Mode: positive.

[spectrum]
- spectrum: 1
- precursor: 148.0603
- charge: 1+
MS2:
41.0386; 12 [C3H5+] / 55.0171; 3 / 56.0496; 20 [C3H6N+] / 84.0441; 100 [C4H6NO+] / 85.0275; 7 [C4H5O2+] / 102.0543; 2 [C4H8NO2+]
Assignment: Putatively glutamic acid (C5H9NO4, [M+H]+): NC(CCC(=O)O)C(=O)O. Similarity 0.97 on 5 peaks.

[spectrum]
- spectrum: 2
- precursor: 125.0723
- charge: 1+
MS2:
41.0386; 12 [C3H5+] / 42.0340; 74 [C2H4N+] / 43.0173; 11 [C2H3O+] / 59.0614; 15 [C2H7N2+] / 67.0379; 21 / 72.0807; 31 / 79.0535; 18 / 84.0441; 100 [C4H6NO+]
107.0609; 19 [C6H7N2+] / 108.0643; 6
Assignment: Composition C6H9N2O+; not identified further. (p = 0.91).

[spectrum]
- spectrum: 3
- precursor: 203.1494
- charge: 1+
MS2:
70.0647; 100 [C4H8N+] / 70.0898; 9 / 71.0480; 11 / 71.0601; 57 [C3H7N2+] / 100.1150; 9 / 115.0861; 21 [C5H11N2O+] / 116.0702; 75 [C5H10NO2+ (*CCCC(N)C(=O)O)] / 133.0964; 4 [C5H13N2O2+ (*NCCCC(N)C(=O)O)]
158.1242; 8 / 172.1030; 5
Assignment: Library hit: Symmetric dimethylarginine; C8H18N4O2; [M+H]+; CN=C(NC)NCCCC(N)C(=O)O. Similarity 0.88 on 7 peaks.

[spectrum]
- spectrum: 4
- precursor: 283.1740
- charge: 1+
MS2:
45.0341; 100 [C2H5O+] / 89.0590; 81 [C4H9O2+ (*CCOCCO)] / 133.0867; 13 [C6H13O3+ (*CCOCCOCCO)] / 149.1269; 3 / 177.0865; 9
Assignment: [M+H]+ of C12H26O7: Hexaethylene glycol, OCCOCCOCCOCCOCCOCCO. Likely class: Organooxygen compounds. (p = 0.96).
Ranked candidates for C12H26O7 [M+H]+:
  Hexaethylene glycol, OCCOCCOCCOCCOCCOCCO, p=96%
  none of these, p=4%

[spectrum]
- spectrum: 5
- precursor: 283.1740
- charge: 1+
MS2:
45.0341; 100 [C2H5O+] / 45.0595; 2 / 45.9611; 2 / 89.0597; 47 [C4H9O2+ (*CCOCCO)] / 111.1161; 8 [C8H15+] / 133.0826; 4 / 177.0860; 6 / 194.0394; 6
239.1000; 14
Assignment: [M+H]+ of C12H26O7: Hexaethylene glycol, OCCOCCOCCOCCOCCOCCO. (p = 0.95).
Ranked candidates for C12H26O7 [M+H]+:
  Hexaethylene glycol, OCCOCCOCCOCCOCCOCCO, p=95%
  none of these, p=5%

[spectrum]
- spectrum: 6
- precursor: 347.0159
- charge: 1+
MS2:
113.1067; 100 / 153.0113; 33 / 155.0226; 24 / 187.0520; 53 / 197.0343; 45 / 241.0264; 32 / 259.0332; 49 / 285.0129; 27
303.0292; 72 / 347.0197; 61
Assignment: No annotation.

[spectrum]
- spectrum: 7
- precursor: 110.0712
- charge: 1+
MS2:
43.0425; 4 / 55.0404; 5 / 56.0497; 100 [C3H6N+] / 66.0345; 46 [C4H4N+] / 69.0454; 19 [C3H5N2+] / 81.0444; 22 [C4H5N2+] / 82.0510; 11 / 83.0607; 59 [C4H7N2+]
93.0445; 80 [C5H5N2+] / 110.0698; 22 [C5H8N3+ (precursor)]
Assignment: Ion C5H8N3+, likely [M+H]+ of C5H7N3; structure open. (p = 0.87).
Ranked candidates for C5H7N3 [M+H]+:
  2-(1H-imidazol-5-yl)ethenamine, NC=Cc1cnc[nH]1, p=6%
  3,4-diaminopyridine, N=c1cc[nH]cc1N, p=4%
  none of these, p=90%

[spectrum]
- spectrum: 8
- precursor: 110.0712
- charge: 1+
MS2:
42.0336; 10 [C2H4N+] / 56.0493; 71 [C3H6N+] / 66.0343; 33 [C4H4N+] / 68.0556; 10 / 69.0447; 3 / 81.0426; 15 / 82.0516; 10 / 83.0609; 100 [C4H7N2+]
93.0453; 84 [C5H5N2+] / 110.0715; 31 [C5H8N3+ (precursor)]
Assignment: Composition C5H8N3+; not identified further. (p = 1.00).

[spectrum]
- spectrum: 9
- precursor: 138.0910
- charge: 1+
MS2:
42.0345; 6 [C2H4N+] / 43.0188; 16 [C2H3O+] / 77.0372; 10 / 93.0669; 9 / 95.0722; 6 / 106.0639; 6 [C7H8N+] / 110.0387; 8 / 110.0951; 10 [C7H12N+]
121.0881; 68 [C8H11N+•] / 138.0900; 100 [C8H12NO+ (precursor)]
Assignment: Composition C8H12NO+; not identified further. (p = 0.99).
Ranked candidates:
  2,4,6-Trimethylpyridine 1-oxide, Cc1cc(C)[n+]([O-])c(C)c1 as [M+H]+, p=17%
  1-hydroxy-3,4,5-trimethylpyridin-1-ium, Cc1c[n+](O)cc(C)c1C as [M]+, p=9%
  1-hydroxy-2,3,4-trimethylpyridin-1-ium, Cc1cc[n+](O)c(C)c1C as [M]+, p=9%
  1-hydroxy-2,3,6-trimethylpyridin-1-ium, Cc1ccc(C)[n+](O)c1C as [M]+, p=8%
  2,4,5-trimethyl-1-oxidopyridin-1-ium, Cc1cc(C)[n+]([O-])cc1C as [M+H]+, p=4%
  none of these, p=53%

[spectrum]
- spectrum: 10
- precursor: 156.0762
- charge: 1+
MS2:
46.0286; 6 / 55.9344; 10 / 70.9391; 3 / 82.0528; 29 / 83.0597; 64 [C4H7N2+ (*Cc1c[nH]cn1)] / 93.0447; 77 [C5H5N2+] / 93.0735; 3 / 95.0587; 31
97.0760; 16 / 110.0717; 100 [C5H8N3+ histidine immonium]
Assignment: Putatively histidine (C6H9N3O2, [M+H]+): NC(Cc1c[nH]cn1)C(=O)O. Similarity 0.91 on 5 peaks.

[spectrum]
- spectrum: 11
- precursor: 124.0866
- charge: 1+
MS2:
42.0344; 55 [C2H4N+] / 83.0601; 39 [C4H7N2+] / 95.0674; 4 / 107.0597; 24 [C6H7N2+] / 124.0863; 100 [C6H10N3+ (precursor)]
Assignment: Composition C6H10N3+; not identified further. (p = 1.00).

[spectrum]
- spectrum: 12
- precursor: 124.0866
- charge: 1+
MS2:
42.0345; 61 [C2H4N+] / 42.0592; 1 / 55.0545; 9 [C4H7+] / 68.0582; 5 / 82.0743; 2 / 83.0596; 39 [C4H7N2+] / 92.0373; 3 / 107.0599; 7 [C6H7N2+]
124.0867; 100 [C6H10N3+ (precursor)]
Assignment: Composition C6H10N3+; not identified further. (p = 0.98).

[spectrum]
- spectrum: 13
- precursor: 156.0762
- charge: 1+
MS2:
55.0521; 10 / 68.0493; 7 [C4H6N+] / 82.0515; 6 / 83.0604; 40 [C4H7N2+ (*Cc1c[nH]cn1)] / 95.0608; 39 [C5H7N2+] / 95.0983; 2 / 98.9789; 3 / 110.0706; 100 [C5H8N3+ histidine immonium]
111.0887; 8
Assignment: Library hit: histidine; C6H9N3O2; [M+H]+; C(=O)(O)C(N)Cc1c[nH]cn1. Regioisomers cannot be ruled out by MS2. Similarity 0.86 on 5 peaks.

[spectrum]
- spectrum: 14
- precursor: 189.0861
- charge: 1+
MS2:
44.0500; 5 [C2H6N+] / 55.0535; 3 / 56.0498; 100 [C3H6N+] / 58.0641; 11 [C3H8N+] / 80.0507; 4 / 102.0543; 55 [C4H8NO2+] / 130.0722; 9 / 143.0816; 6 [C6H11N2O2+]
148.0881; 9 / 172.0836; 3
Assignment: Ion C7H13N2O4+, likely [M+H]+ of C7H12N2O4; structure open. (p = 0.82).
Ranked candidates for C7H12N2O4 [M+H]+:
  2-[3-(carboxymethyl)imidazolidin-1-yl]acetic acid, O=C(O)CN1CCN(CC(=O)O)C1, p=28%
  none of these, p=72%

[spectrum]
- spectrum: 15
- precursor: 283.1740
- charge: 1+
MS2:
43.0176; 11 [C2H3O+] / 45.0336; 100 [C2H5O+] / 89.0600; 81 [C4H9O2+ (*CCOCCO)] / 91.0530; 6 [C7H7+] / 95.0859; 15 [C7H11+] / 133.0872; 31 / 153.9833; 12 / 177.0853; 15
209.1595; 8 / 238.0798; 9
Assignment: [M+H]+ of C12H26O7: Hexaethylene glycol, OCCOCCOCCOCCOCCOCCO. Likely class: Organooxygen compounds. (p = 0.93).
Ranked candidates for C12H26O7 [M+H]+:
  Hexaethylene glycol, OCCOCCOCCOCCOCCOCCO, p=93%
  none of these, p=7%

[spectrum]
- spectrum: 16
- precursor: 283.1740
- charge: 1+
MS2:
43.0187; 9 [C2H3O+] / 45.0344; 100 [C2H5O+] / 62.9819; 8 / 89.0592; 49 [C4H9O2+ (*CCOCCO)] / 153.1246; 6 / 161.0888; 8 / 177.0889; 13 / 239.0317; 4
266.2414; 5
Assignment: [M+H]+ of C12H26O7: Hexaethylene glycol, OCCOCCOCCOCCOCCOCCO. Likely class: Organooxygen compounds. (p = 0.94).
Ranked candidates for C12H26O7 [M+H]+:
  Hexaethylene glycol, OCCOCCOCCOCCOCCOCCO, p=94%
  none of these, p=6%

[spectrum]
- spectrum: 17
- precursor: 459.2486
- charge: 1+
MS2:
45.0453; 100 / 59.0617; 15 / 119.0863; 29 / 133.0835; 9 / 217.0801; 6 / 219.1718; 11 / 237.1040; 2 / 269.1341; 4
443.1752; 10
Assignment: Not annotated.

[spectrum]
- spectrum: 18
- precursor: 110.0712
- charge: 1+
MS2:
41.0390; 18 [C3H5+] / 56.0487; 17 [C3H6N+] / 66.0390; 13 / 82.0533; 29 / 82.0625; 21 / 83.0608; 100 [C4H7N2+] / 83.0882; 2 / 93.0448; 46 [C5H5N2+]
Assignment: Ion C5H8N3+, likely [M+H]+ of C5H7N3; structure open. (p = 0.88).
Ranked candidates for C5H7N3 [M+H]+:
  2-(1H-imidazol-5-yl)ethenamine, NC=Cc1cnc[nH]1, p=7%
  3,4-diaminopyridine, N=c1cc[nH]cc1N, p=4%
  none of these, p=89%

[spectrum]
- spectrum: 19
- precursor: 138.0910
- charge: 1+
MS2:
42.0341; 8 [C2H4N+] / 43.0185; 10 [C2H3O+] / 58.0646; 6 [C3H8N+] / 77.0383; 11 [C6H5+] / 79.0551; 6 [C6H7+] / 83.0457; 7 / 83.0831; 4 / 94.0653; 5 [C6H8N+]
121.0882; 57 [C8H11N+•] / 138.0908; 100 [C8H12NO+ (precursor)]
Assignment: Composition C8H12NO+; not identified further. (p = 1.00).
Ranked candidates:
  2,4,6-Trimethylpyridine 1-oxide, Cc1cc(C)[n+]([O-])c(C)c1 as [M+H]+, p=24%
  1-hydroxy-2,4,5-trimethylpyridin-1-ium, Cc1cc(C)[n+](O)cc1C as [M]+, p=13%
  1-hydroxy-2,3,6-trimethylpyridin-1-ium, Cc1ccc(C)[n+](O)c1C as [M]+, p=9%
  1-hydroxy-2,3,4-trimethylpyridin-1-ium, Cc1cc[n+](O)c(C)c1C as [M]+, p=7%
  2,3,5-trimethyl-1-oxidopyridin-1-ium, Cc1cc(C)c(C)[n+]([O-])c1 as [M+H]+, p=4%
  none of these, p=43%

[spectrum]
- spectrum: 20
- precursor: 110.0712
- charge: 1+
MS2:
54.0297; 19 / 55.0275; 3 / 56.0491; 22 [C3H6N+] / 82.0504; 7 / 82.0651; 16 / 83.0604; 100 [C4H7N2+] / 110.0710; 48 [C5H8N3+ (precursor)]
Assignment: Ion C5H8N3+, likely [M+H]+ of C5H7N3; structure open. (p = 0.99).
Ranked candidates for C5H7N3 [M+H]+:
  3,4-diaminopyridine, N=c1cc[nH]cc1N, p=22%
  3-(cyanomethylamino)propanenitrile, N#CCCNCC#N, p=4%
  2-(cyanomethylamino)propanenitrile, CC(C#N)NCC#N, p=4%
  none of these, p=70%

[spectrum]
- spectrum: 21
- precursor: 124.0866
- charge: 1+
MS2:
42.0343; 16 [C2H4N+] / 78.0323; 4 / 80.0501; 3 [C5H6N+] / 83.0608; 63 [C4H7N2+] / 96.0406; 3 / 106.0629; 2 / 107.0607; 2 / 124.0872; 100 [C6H10N3+ (precursor)]
Assignment: Composition C6H10N3+; not identified further. (p = 1.00).

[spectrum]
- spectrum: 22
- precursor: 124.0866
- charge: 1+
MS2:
42.0343; 47 [C2H4N+] / 66.0451; 6 / 83.0610; 100 [C4H7N2+] / 107.0593; 16 [C6H7N2+] / 124.0863; 100 [C6H10N3+ (precursor)]
Assignment: Composition C6H10N3+; not identified further. (p = 1.00).

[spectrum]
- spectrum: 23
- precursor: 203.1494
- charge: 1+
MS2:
46.0661; 67 [C2H8N+] / 54.0336; 8 [C3H4N+] / 56.0499; 35 [C3H6N+] / 70.0660; 100 [C4H8N+] / 72.0826; 5 / 86.0581; 6 / 116.0693; 21 / 158.1295; 40 [C7H16N3O+]
175.1215; 6 / 186.1247; 10
Assignment: Ion C8H19N4O2+, likely [M+H]+ of C8H18N4O2; structure open. Likely class: Carboxylic acids and derivatives. (p = 0.96).

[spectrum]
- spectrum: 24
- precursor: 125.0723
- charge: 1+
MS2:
42.0345; 100 [C2H4N+] / 69.0682; 3 / 83.0604; 8 [C4H7N2+] / 84.0440; 36 [C4H6NO+] / 84.0634; 17 / 96.0674; 3 / 108.0654; 11
Assignment: Composition C6H9N2O+; not identified further. (p = 0.91).

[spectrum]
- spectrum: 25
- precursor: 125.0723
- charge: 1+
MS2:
42.0331; 14 [C2H4N+] / 53.0392; 20 [C4H5+] / 55.0537; 8 [C4H7+] / 60.0640; 21 / 65.0395; 15 [C5H5+] / 83.0605; 6 [C4H7N2+] / 84.0441; 100 [C4H6NO+] / 84.0627; 25
107.0594; 19 [C6H7N2+] / 125.0696; 14 [C6H9N2O+ (precursor)]
Assignment: Composition C6H9N2O+; not identified further. (p = 0.91).

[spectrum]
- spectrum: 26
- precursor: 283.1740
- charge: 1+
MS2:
45.0340; 100 [C2H5O+] / 89.0592; 49 [C4H9O2+ (*CCOCCO)] / 99.0797; 4 [C6H11O+] / 133.0885; 3 / 166.1174; 3 / 177.0893; 15 / 205.1418; 7 [C10H21O4+] / 239.0352; 3
256.0892; 8
Assignment: [M+H]+ of C12H26O7: Hexaethylene glycol, OCCOCCOCCOCCOCCOCCO. (p = 0.95).
Ranked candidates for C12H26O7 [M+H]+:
  Hexaethylene glycol, OCCOCCOCCOCCOCCOCCO, p=95%
  none of these, p=5%

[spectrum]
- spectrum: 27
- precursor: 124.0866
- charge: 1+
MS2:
42.0343; 56 [C2H4N+] / 53.0418; 4 / 55.0416; 8 / 59.0606; 4 [C2H7N2+] / 69.0314; 4 / 83.0597; 71 [C4H7N2+] / 96.0807; 10 / 106.0651; 6
107.0612; 26 [C6H7N2+] / 124.0857; 100 [C6H10N3+ (precursor)]
Assignment: Composition C6H10N3+; not identified further. (p = 1.00).

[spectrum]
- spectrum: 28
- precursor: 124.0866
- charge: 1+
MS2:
42.0346; 94 [C2H4N+] / 66.0334; 5 [C4H4N+] / 68.0498; 4 [C4H6N+] / 79.0537; 26 / 81.0576; 6 / 83.0606; 100 [C4H7N2+] / 106.0633; 5 / 107.0724; 12
109.0637; 7 / 124.0865; 90 [C6H10N3+ (precursor)]
Assignment: Composition C6H10N3+; not identified further. (p = 1.00).

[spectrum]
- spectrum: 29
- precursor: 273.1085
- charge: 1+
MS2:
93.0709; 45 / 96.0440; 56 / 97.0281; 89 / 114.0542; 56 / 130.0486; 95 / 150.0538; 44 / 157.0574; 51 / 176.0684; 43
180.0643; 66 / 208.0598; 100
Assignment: Unknown.

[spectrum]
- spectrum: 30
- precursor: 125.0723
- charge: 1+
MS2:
42.0341; 73 [C2H4N+] / 56.0494; 19 [C3H6N+] / 69.0336; 19 [C4H5O+] / 69.0428; 10 / 84.0442; 100 [C4H6NO+] / 84.0802; 14 / 97.0623; 15 / 107.0609; 7 [C6H7N2+]
110.0831; 9 / 125.0734; 19
Assignment: Composition C6H9N2O+; not identified further. (p = 0.91).

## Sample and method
Species: Homo sapiens
Instrument: 6545 Q-TOF LC/MS
Data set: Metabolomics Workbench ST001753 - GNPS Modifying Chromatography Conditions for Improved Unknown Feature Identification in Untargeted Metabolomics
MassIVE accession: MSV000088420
